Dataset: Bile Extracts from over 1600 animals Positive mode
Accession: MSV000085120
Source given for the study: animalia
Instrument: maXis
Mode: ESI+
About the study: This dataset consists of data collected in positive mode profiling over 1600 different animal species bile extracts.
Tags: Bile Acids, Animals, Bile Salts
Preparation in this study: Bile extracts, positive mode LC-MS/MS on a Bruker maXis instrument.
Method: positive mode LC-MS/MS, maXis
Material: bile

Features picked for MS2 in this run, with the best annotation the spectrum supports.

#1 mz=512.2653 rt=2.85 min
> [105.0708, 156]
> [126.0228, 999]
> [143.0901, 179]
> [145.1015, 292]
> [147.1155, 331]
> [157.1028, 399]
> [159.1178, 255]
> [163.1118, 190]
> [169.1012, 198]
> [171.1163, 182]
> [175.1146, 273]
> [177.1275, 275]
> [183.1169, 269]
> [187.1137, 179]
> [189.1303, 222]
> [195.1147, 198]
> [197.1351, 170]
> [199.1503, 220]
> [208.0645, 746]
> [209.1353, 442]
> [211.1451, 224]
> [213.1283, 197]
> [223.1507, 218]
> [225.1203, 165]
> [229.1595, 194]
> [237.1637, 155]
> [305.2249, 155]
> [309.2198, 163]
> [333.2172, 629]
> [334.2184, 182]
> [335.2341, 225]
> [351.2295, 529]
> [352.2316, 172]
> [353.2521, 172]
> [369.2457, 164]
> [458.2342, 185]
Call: Ion formula C26H42NO7S+; adduct and structure open. (p = 0.99)

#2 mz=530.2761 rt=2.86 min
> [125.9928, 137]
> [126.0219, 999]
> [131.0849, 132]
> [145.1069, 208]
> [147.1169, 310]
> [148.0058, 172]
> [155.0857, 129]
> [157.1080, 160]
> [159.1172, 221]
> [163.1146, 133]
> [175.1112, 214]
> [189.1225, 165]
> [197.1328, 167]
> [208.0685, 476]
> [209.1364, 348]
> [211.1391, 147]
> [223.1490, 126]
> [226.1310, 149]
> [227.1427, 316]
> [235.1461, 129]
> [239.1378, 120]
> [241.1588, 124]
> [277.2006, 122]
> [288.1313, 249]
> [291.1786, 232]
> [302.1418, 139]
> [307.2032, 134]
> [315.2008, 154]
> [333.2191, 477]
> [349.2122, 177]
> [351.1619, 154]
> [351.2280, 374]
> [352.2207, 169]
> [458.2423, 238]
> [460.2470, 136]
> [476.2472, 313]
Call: Likely formula C26H43NO8S ([M+H]+, ion C26H44NO8S+). (p = 0.92).
Ranked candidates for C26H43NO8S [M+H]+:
CC(C=CC(=O)NCCS(=O)(=O)O)C1CCC2C3C(O)C(O)C4CC(O)CCC4(C)C3CC(O)C12C 0.15
CC(CCC(=O)NCCS(=O)(=O)O)C1CCC2C3C(O)C(=O)C4CC(O)C(O)CC4(C)C3CCC12C (in silico) 0.10
something else 0.75

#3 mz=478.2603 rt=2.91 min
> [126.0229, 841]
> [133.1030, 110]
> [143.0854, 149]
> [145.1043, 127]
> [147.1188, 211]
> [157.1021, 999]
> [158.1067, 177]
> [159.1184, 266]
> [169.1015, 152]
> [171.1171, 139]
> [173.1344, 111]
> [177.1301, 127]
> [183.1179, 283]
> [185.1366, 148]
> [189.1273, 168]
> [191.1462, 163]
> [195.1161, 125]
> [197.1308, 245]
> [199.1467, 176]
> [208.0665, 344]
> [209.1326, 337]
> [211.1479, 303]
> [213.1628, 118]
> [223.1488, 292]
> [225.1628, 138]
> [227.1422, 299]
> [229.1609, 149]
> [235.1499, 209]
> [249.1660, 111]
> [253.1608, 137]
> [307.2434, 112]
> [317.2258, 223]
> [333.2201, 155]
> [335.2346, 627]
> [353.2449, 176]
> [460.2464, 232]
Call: Ion formula C26H40NO5S+; adduct and structure open. (p = 0.99)
